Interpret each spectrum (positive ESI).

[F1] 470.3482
470.3471 8 C26H48NO6+ (precursor)
452.3374 13 C26H46NO5+ (loss of H2O)
298.2382 11 C17H32NO3+
297.2428 13 C18H33O3+
296.2586 4 C18H34NO2+
280.2274 19 C17H30NO2+
279.2323 16 C18H31O2+
278.2483 4 C18H32NO+
261.2217 8 C18H29O+
243.2110 6 C18H27+
233.2267 16 C17H29+
175.0971 5 C8H15O4+
174.1127 51 C8H16NO3+
167.1432 5 C11H19O+
157.0863 4 C8H13O3+
156.1021 50 C8H14NO2+
149.1327 5 C11H17+
142.1592 100 C9H20N+
139.0755 24 C8H11O2+
138.0914 7 C8H12NO+
137.1328 3
135.1170 9 C10H15+
128.1434 3
128.1070 6 C7H14NO+
123.1169 3
121.1013 11 C9H13+
111.0805 10 C7H11O+
110.0966 3
109.1013 7 C8H13+
107.0856 7 C8H11+
97.1013 3
95.0856 11 C7H11+
93.0700 6 C7H9+
83.0857 12 C6H11+
81.0701 8 C6H9+
79.0544 4
-> C26H48NO6+; most likely C26H47NO6 as [M+H]+. No structure assigned. Estimated probability 0.97. RT = 595 s

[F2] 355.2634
355.2657 21 C24H35O2+ (precursor)
320.2302 6
302.2194 6
287.2008 43 C19H27O2+ (loss of C5H8)
275.2014 7 C18H27O2+ (loss of C6H8)
269.1903 36 C19H25O+ (loss of C5H10O)
251.1798 39 C19H23+
245.1539 6 C16H21O2+
239.1799 56 C18H23+
173.1328 5 C13H17+
171.1170 100 C13H15+
159.1171 12 C12H15+
157.1014 9 C12H13+
147.1168 6 C11H15+
145.1015 8 C11H13+
143.0855 5 C11H11+
135.1170 6 C10H15+
135.0802 6 C9H11O+
133.1017 9 C10H13+
131.0857 6 C10H11+
125.0965 5 C8H13O+
123.1168 5 C9H15+
121.1014 10 C9H13+
119.0855 10 C9H11+
109.1014 9 C8H13+
109.0649 7 C7H9O+
107.0857 11 C8H11+
105.0701 9 C8H9+
103.0756 6 C5H11O2+
99.0806 47 C6H11O+
97.0648 5 C6H9O+
95.0856 12 C7H11+
95.0491 5 C6H7O+
93.0701 10 C7H9+
81.0701 39 C6H9+
79.0546 7 C6H7+
-> The ion is C24H35O2+. Estimated probability 1.00. RT = 595 s

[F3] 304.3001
304.3001 100 C21H38N+ (precursor)
287.1655 1
286.1870 2
272.1679 1
269.1555 1
259.1328 1
255.1594 2
230.1602 1
227.1436 1
212.2374 22 C14H30N+ (loss of C7H8)
195.1381 1
187.1117 1
177.1279 1
159.1174 1
135.1170 1
121.1014 1
109.1011 1
107.0855 1
95.0856 1
93.0699 1
91.0543 37 C7H7+
81.0701 1
-> [M]+ of C21H38N: Benzododecinium, CCCCCCCCCCCC[N+](C)(C)Cc1ccccc1, or an isomer much like it. Class: Benzene and substituted derivatives. Estimated probability 0.93. RT = 596 s.
Possible structures for C21H38N [M]+ (probability): Benzododecinium, CCCCCCCCCCCC[N+](C)(C)Cc1ccccc1, p=0.93 | something else, p=0.07

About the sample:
Source given for the study: environmental samples
Acquired on: Q Exactive
Study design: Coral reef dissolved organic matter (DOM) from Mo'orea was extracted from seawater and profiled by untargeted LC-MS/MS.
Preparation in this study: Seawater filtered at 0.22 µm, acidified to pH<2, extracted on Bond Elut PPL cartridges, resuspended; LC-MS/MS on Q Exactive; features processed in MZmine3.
Setting: coral reef, Mo'orea
Material: seawater DOM (PPL extract)
Method: Q Exactive LC-MS/MS, PPL extract
Title: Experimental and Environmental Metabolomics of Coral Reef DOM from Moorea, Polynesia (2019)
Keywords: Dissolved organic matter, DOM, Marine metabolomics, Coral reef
